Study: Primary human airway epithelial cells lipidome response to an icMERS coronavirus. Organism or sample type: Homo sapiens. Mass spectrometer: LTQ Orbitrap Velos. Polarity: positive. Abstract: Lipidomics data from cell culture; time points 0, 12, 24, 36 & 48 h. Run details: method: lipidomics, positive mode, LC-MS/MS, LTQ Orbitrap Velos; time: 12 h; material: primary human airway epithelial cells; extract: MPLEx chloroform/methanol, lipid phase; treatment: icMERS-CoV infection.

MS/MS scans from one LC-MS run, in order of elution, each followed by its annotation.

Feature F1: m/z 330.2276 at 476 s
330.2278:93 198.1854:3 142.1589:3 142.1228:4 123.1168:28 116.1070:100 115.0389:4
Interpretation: C17H32NO5+; most likely C17H31NO5 as [M+H]+. No structure assigned.
Chance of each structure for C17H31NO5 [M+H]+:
  COCCN1C(C)(C)CC(OC(=O)CCCC(=O)O)CC1(C)C (in silico): 9%
  COCCN1C(C)(C)CC(OC(=O)CCC(=O)OC)CC1(C)C (in silico): 6%
  none of these: 85%
Peak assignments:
  115.0389: C5H7O3+
  116.1070: C6H14NO+
  123.1168: C9H15+
  330.2278: C17H32NO5+ precursor

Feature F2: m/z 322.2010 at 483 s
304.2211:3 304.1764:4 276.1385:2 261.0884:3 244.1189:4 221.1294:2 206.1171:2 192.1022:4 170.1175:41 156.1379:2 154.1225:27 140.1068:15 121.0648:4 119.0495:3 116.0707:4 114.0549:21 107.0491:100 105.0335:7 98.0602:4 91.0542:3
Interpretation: Composition C18H28NO4+; not identified further.
Peak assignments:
  105.0335: C7H5O+
  107.0491: C7H7O+
  114.0549: C5H8NO2+
  116.0707: C5H10NO2+
  140.1068: C8H14NO+
  154.1225: C9H16NO+
  170.1175: C9H16NO2+
  192.1022: C11H14NO2+

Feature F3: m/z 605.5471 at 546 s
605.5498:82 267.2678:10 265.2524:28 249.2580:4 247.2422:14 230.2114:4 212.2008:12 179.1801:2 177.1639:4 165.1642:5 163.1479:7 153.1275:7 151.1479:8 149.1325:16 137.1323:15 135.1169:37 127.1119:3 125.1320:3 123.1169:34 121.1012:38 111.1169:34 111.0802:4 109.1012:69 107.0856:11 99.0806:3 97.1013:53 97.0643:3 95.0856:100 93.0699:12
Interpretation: C39H73O4+; most likely C39H74O5 as [M+H-H2O]+. No structure assigned.
Peak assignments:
  93.0699: C7H9+
  95.0856: C7H11+
  97.1013: C7H13+
  107.0856: C8H11+
  109.1012: C8H13+
  111.1169: C8H15+
  121.1012: C9H13+
  123.1169: C9H15+
  135.1169: C10H15+
  137.1323: C10H17+
  149.1325: C11H17+
  151.1479: C11H19+
  153.1275: C10H17O+
  163.1479: C12H19+
  165.1642: C12H21+
  177.1639: C13H21+
  247.2422: C18H31+
  249.2580: C18H33+
  265.2524: C18H33O+
  267.2678: C18H35O+
  605.5498: C39H73O4+ precursor

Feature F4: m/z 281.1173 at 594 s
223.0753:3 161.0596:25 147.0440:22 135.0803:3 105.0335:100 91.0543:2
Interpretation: Composition C18H17O3+; not identified further.
Peak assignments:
  105.0335: C7H5O+
  147.0440: C9H7O2+
  161.0596: C10H9O2+

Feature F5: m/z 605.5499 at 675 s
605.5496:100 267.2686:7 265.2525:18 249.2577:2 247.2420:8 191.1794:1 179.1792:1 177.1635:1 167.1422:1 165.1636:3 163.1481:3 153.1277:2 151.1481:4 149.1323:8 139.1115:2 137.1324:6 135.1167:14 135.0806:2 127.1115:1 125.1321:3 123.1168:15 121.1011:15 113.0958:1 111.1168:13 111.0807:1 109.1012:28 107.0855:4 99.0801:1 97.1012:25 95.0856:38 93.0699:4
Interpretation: C39H73O4+; most likely C39H74O5 as [M+H-H2O]+. No structure assigned.
Peak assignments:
  93.0699: C7H9+
  95.0856: C7H11+
  97.1012: C7H13+
  107.0855: C8H11+
  109.1012: C8H13+
  111.1168: C8H15+
  121.1011: C9H13+
  123.1168: C9H15+
  125.1321: C9H17+
  135.0806: C9H11O+
  135.1167: C10H15+
  137.1324: C10H17+
  139.1115: C9H15O+
  149.1323: C11H17+
  151.1481: C11H19+
  153.1277: C10H17O+
  163.1481: C12H19+
  165.1636: C12H21+
  247.2420: C18H31+
  249.2577: C18H33+
  265.2525: C18H33O+
  267.2686: C18H35O+
  605.5496: C39H73O4+ precursor

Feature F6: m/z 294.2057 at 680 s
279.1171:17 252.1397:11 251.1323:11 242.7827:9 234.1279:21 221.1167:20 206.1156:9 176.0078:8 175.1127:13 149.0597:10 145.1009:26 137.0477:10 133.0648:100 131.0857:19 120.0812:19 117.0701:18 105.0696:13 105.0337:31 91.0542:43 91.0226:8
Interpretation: Composition C17H28NO3+; not identified further.
Peak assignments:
  91.0542: C7H7+
  105.0337: C7H5O+
  105.0696: C8H9+
  117.0701: C9H9+
  120.0812: C8H10N+
  131.0857: C10H11+
  133.0648: C9H9O+
  145.1009: C11H13+
  149.0597: C9H9O2+
  175.1127: C12H15O+
  221.1167: C13H17O3+ (loss of C4H11N)

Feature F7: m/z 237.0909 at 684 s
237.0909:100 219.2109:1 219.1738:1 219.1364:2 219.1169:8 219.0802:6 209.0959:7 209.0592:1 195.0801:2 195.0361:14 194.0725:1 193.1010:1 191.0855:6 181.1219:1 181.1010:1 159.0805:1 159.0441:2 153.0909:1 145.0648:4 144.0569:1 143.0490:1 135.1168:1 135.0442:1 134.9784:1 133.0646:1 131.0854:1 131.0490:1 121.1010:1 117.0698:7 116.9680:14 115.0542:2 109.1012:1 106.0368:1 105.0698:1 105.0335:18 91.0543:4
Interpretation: Composition C16H13O2+; not identified further.
Peak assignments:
  91.0543: C7H7+
  105.0335: C7H5O+
  105.0698: C8H9+
  115.0542: C9H7+
  117.0698: C9H9+
  131.0490: C9H7O+
  133.0646: C9H9O+
  143.0490: C10H7O+ (loss of C6H6O)
  145.0648: C10H9O+ (loss of C6H4O)
  159.0441: C10H7O2+ (loss of C6H6)
  191.0855: C15H11+ (loss of CH2O2)
  193.1010: C15H13+ (loss of CO2)
  195.0801: C14H11O+ (loss of C2H2O)
  209.0592: C14H9O2+ (loss of C2H4)
  209.0959: C15H13O+ (loss of CO)
  219.0802: C16H11O+ (loss of H2O)
  237.0909: C16H13O2+ precursor

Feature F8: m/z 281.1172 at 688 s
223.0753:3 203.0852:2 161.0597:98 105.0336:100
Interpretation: Composition C18H17O3+; not identified further.
Peak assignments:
  105.0336: C7H5O+
  161.0597: C10H9O2+

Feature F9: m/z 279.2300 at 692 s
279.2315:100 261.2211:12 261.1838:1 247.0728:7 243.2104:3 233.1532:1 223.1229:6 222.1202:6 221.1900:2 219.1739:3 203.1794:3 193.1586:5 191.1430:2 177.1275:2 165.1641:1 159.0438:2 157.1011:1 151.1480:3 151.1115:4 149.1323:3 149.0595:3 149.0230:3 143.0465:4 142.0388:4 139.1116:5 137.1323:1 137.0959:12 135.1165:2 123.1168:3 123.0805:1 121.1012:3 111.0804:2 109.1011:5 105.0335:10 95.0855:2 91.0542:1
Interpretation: Composition C18H31O2+; not identified further.
Peak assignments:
  91.0542: C7H7+
  95.0855: C7H11+
  105.0335: C7H5O+
  109.1011: C8H13+
  111.0804: C7H11O+
  121.1012: C9H13+
  123.0805: C8H11O+
  123.1168: C9H15+
  135.1165: C10H15+
  137.0959: C9H13O+
  137.1323: C10H17+
  139.1116: C9H15O+
  149.1323: C11H17+
  151.1115: C10H15O+
  151.1480: C11H19+
  165.1641: C12H21+
  177.1275: C12H17O+
  191.1430: C13H19O+ (loss of C5H12O)
  193.1586: C13H21O+ (loss of C5H10O)
  203.1794: C15H23+ (loss of C3H8O2)
  219.1739: C15H23O+ (loss of C3H8O)
  221.1900: C15H25O+ (loss of C3H6O)
  243.2104: C18H27+ (loss of 2 H2O)
  261.2211: C18H29O+ (loss of H2O)
  279.2315: C18H31O2+ precursor

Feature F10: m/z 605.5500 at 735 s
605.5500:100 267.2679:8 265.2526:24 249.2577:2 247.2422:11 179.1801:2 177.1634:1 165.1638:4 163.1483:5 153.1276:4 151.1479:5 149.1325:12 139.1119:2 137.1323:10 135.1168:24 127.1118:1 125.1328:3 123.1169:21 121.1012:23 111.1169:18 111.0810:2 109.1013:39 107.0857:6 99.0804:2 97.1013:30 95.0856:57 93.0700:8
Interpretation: Composition C39H73O4+; not identified further. Likely class: Glycerolipids.
Peak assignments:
  93.0700: C7H9+
  95.0856: C7H11+
  97.1013: C7H13+
  107.0857: C8H11+
  109.1013: C8H13+
  111.1169: C8H15+
  121.1012: C9H13+
  123.1169: C9H15+
  125.1328: C9H17+
  135.1168: C10H15+
  137.1323: C10H17+
  149.1325: C11H17+
  151.1479: C11H19+
  153.1276: C10H17O+
  163.1483: C12H19+
  165.1638: C12H21+
  247.2422: C18H31+
  265.2526: C18H33O+
  267.2679: C18H35O+
  605.5500: C39H73O4+ precursor

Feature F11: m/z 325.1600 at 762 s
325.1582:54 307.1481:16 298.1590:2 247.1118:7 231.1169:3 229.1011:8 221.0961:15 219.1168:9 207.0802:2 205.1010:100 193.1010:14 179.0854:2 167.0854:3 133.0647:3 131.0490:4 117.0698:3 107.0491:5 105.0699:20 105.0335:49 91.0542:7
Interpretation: Composition C24H21O+; not identified further.
Peak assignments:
  91.0542: C7H7+
  105.0335: C7H5O+
  105.0699: C8H9+
  107.0491: C7H7O+
  193.1010: C15H13+
  205.1010: C16H13+
  219.1168: C17H15+
  221.0961: C16H13O+
  229.1011: C18H13+ (loss of C6H8O)
  247.1118: C18H15O+ (loss of C6H6)
  307.1481: C24H19+ (loss of H2O)
  325.1582: C24H21O+ precursor

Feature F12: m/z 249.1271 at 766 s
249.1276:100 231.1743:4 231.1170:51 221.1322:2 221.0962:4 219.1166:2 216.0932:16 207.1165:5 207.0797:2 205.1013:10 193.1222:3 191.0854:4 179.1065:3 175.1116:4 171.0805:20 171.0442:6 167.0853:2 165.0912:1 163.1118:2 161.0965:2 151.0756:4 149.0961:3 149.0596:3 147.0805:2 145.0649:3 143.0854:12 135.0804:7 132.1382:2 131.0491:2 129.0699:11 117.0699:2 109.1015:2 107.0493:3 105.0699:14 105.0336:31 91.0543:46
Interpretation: Composition C18H17O+; not identified further.
Peak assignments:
  91.0543: C7H7+
  105.0336: C7H5O+
  105.0699: C8H9+
  107.0493: C7H7O+
  117.0699: C9H9+
  129.0699: C10H9+
  131.0491: C9H7O+
  135.0804: C9H11O+
  143.0854: C11H11+
  145.0649: C10H9O+
  149.0961: C10H13O+
  167.0853: C13H11+ (loss of C5H6O)
  171.0805: C12H11O+ (loss of C6H6)
  191.0854: C15H11+ (loss of C3H6O)
  205.1013: C16H13+ (loss of C2H4O)
  207.1165: C16H15+ (loss of C2H2O)
  216.0932: C17H12+•
  219.1166: C17H15+ (loss of CH2O)
  221.0962: C16H13O+ (loss of C2H4)
  231.1170: C18H15+ (loss of H2O)
  249.1276: C18H17O+ precursor
